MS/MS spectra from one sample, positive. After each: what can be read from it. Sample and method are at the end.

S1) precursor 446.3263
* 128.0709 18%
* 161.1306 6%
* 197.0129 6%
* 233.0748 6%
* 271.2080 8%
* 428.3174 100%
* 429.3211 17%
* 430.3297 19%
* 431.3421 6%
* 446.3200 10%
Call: Ion formula C27H44NO4+; adduct and structure open. Class: Steroids and steroid derivatives. (p = 0.95). Retention time: 222 s.
Fragment ions: 128.0709 = C6H10NO2+; 428.3174 = C27H42NO3+

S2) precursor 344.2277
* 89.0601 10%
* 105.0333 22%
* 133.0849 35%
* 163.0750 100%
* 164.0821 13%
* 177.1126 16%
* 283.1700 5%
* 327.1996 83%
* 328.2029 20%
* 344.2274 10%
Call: C14H30O8, seen as [M+NH4]+; assigned to heptaethylene glycol, OCCOCCOCCOCCOCCOCCOCCO. Class: Organooxygen compounds. (p = 0.90). Retention time: 128 s.
Chance of each structure for C14H30O8 [M+NH4]+: heptaethylene glycol, OCCOCCOCCOCCOCCOCCOCCO: 0.90; something else: 0.10
Fragment ions: 89.0601 = C4H9O2+ (piece *CCOCCO); 105.0333 = C7H5O+; 133.0849 = C6H13O3+ (piece *CCOCCOCCO); 163.0750 = C10H11O2+; 164.0821 = C10H12O2+•; 177.1126 = C8H17O4+ (piece *CCOCCOCCOCCO); 327.1996 = C14H31O8+; 344.2274 = C14H34NO8+ (precursor)

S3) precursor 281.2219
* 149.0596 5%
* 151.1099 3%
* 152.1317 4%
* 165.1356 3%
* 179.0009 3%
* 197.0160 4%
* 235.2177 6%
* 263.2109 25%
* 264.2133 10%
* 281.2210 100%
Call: Ion formula C16H29N2O2+; adduct and structure open. (p = 0.95). Retention time: 209 s.
Chance of each structure for C16H28N2O2 [M+H]+: 5-methyl-2-undecyl-1H-imidazole-4-carboxylic acid, CCCCCCCCCCCc1nc(C(=O)O)c(C)[nH]1: 0.15; something else: 0.85
Fragment ions: 149.0596 = C9H9O2+; 235.2177 = C15H27N2+; 263.2109 = C16H27N2O+; 281.2210 = C16H29N2O2+ (precursor)

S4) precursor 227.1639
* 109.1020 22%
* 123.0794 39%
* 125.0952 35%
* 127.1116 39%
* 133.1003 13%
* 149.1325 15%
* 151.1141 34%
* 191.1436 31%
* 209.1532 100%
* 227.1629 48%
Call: Ion formula C13H23O3+; adduct and structure open. (p = 1.00). Retention time: 171 s.
Fragment ions: 109.1020 = C8H13+; 123.0794 = C8H11O+; 125.0952 = C8H13O+; 127.1116 = C8H15O+; 133.1003 = C10H13+; 149.1325 = C11H17+; 191.1436 = C13H19O+; 209.1532 = C13H21O2+; 227.1629 = C13H23O3+ (precursor)

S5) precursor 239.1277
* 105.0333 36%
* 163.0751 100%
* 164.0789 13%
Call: C13H19O4+; most likely C13H18O4 as [M+H]+. No structure assigned. Class: Benzene and substituted derivatives. (p = 1.00). Retention time: 228 s.
Chance of each structure for C13H18O4 [M+H]+: 1-(2-hydroxypropoxy)propan-2-yl benzoate, CC(O)COCC(C)OC(=O)c1ccccc1: 0.19; 1-(1-hydroxypropan-2-yloxy)propan-2-yl benzoate, CC(CO)OCC(C)OC(=O)c1ccccc1: 0.09; 2-(2-hydroxypropoxy)propyl benzoate, CC(O)COC(C)COC(=O)c1ccccc1: 0.08; 3-(3-hydroxypropoxy)propyl benzoate, O=C(OCCCOCCCO)c1ccccc1: 0.06; 2-(1-hydroxypropan-2-yloxy)propyl benzoate, CC(CO)OC(C)COC(=O)c1ccccc1: 0.04; something else: 0.54
Fragment ions: 105.0333 = C7H5O+; 163.0751 = C10H11O2+

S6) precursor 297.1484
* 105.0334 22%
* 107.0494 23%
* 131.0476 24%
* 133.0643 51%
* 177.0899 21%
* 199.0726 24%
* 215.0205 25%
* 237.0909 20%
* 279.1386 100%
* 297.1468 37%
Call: Ion formula C19H21O3+; adduct and structure open. (p = 1.00). Retention time: 191 s.
Fragment ions: 105.0334 = C7H5O+; 107.0494 = C7H7O+; 133.0643 = C9H9O+; 177.0899 = C11H13O2+; 237.0909 = C16H13O2+; 279.1386 = C19H19O2+; 297.1468 = C19H21O3+ (precursor)

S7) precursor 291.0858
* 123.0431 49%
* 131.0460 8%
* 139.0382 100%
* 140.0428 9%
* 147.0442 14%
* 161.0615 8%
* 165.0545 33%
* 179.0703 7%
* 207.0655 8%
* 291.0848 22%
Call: Level 3: C15H14O6 | [M+H]+ | epicatechin or isomer | Oc1cc(O)c2c(c1)OC(c1ccc(O)c(O)c1)C(O)C2 Ambiguous: 3`,4,4`,5,7-Pentahydroxyflavan (Oc1cc(O)c2c(c1)OC(c1ccc(O)c(O)c1)CC2O) fits too. (Phenylpropanoids and polyketides / Flavonoids). Retention time: 102 s.
Fragment ions: 123.0431 = C7H7O2+; 139.0382 = C7H7O3+; 147.0442 = C9H7O2+; 165.0545 = C9H9O3+; 179.0703 = C10H11O3+; 207.0655 = C11H11O4+; 291.0848 = C15H15O6+ (precursor)

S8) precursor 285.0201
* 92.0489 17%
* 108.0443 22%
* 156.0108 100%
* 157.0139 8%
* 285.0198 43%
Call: C10H9ClN4O2S, seen as [M+H]+; assigned to Sulfachloropyridazine, Nc1ccc(S(=O)(=O)Nc2ccc(Cl)nn2)cc1. Class: Benzene and substituted derivatives. (p = 0.90). Retention time: 153 s.
Chance of each structure for C10H9ClN4O2S [M+H]+: Sulfachloropyridazine, Nc1ccc(S(=O)(=O)Nc2ccc(Cl)nn2)cc1: 0.90; Sulfaclozine, Nc1ccc(S(=O)(=O)Nc2cncc(Cl)n2)cc1: 0.04; something else: 0.06
Fragment ions: 92.0489 = C6H6N+ (piece *c1ccc(N)cc1); 108.0443 = C6H6NO+; 156.0108 = C6H6NO2S+ (piece *S(=O)(=O)c1ccc(N)cc1); 285.0198 = C10H10ClN4O2S+ (precursor)

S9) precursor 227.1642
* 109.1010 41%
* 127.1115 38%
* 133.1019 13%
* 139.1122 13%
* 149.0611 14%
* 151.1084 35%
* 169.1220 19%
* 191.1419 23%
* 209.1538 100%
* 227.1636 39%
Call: Ion formula C13H23O3+; adduct and structure open. (p = 1.00). Retention time: 167 s.
Fragment ions: 109.1010 = C8H13+; 127.1115 = C8H15O+; 133.1019 = C10H13+; 139.1122 = C9H15O+; 169.1220 = C10H17O2+; 191.1419 = C13H19O+; 209.1538 = C13H21O2+; 227.1636 = C13H23O3+ (precursor)

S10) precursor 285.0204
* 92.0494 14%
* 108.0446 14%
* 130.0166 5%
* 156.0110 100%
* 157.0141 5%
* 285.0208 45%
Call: [M+H]+ of Sulfachloropyridazine (C10H9ClN4O2S); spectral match. Nc1ccc(S(=O)(=O)Nc2ccc(Cl)nn2)cc1 The isomer Sulfaclozine (Nc1ccc(S(=O)(=O)Nc2cncc(Cl)n2)cc1) fits about as well. Class: Benzenoids / Benzene and substituted derivatives. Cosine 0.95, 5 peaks. Retention time: 154 s.
Fragment ions: 92.0494 = C6H6N+; 108.0446 = C6H6NO+; 130.0166 = C4H5ClN3+; 156.0110 = C6H6NO2S+; 285.0208 = C10H10ClN4O2S+ (precursor)

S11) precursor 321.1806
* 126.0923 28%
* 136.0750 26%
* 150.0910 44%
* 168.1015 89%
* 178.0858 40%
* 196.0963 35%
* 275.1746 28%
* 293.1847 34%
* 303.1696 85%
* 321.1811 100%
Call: C17H25N2O4+; most likely C17H24N2O4 as [M+H]+. No structure assigned. (p = 0.90). Retention time: 200 s.
Fragment ions: 136.0750 = C8H10NO+; 150.0910 = C9H12NO+; 168.1015 = C9H14NO2+; 178.0858 = C10H12NO2+; 196.0963 = C10H14NO3+; 275.1746 = C16H23N2O2+; 293.1847 = C16H25N2O3+; 303.1696 = C17H23N2O3+; 321.1811 = C17H25N2O4+ (precursor)

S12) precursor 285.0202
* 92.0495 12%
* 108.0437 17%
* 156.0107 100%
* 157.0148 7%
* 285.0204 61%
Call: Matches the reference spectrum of Sulfachloropyridazine. Formula C10H9ClN4O2S, ion [M+H]+, structure Nc1ccc(S(=O)(=O)Nc2ccc(Cl)nn2)cc1. Could also be Sulfaclozine (Nc1ccc(S(=O)(=O)Nc2cncc(Cl)n2)cc1). Compound class: Benzenoids / Benzene and substituted derivatives. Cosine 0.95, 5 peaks. Retention time: 155 s.
Fragment ions: 92.0495 = C6H6N+; 108.0437 = C6H6NO+; 156.0107 = C6H6NO2S+; 285.0204 = C10H10ClN4O2S+ (precursor)

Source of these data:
Source: Homo sapiens
Mass spectrometer: maXis
Study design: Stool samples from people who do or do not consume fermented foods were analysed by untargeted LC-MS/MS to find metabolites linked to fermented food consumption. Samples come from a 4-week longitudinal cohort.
Material: feces
Title: Danone fermentation study
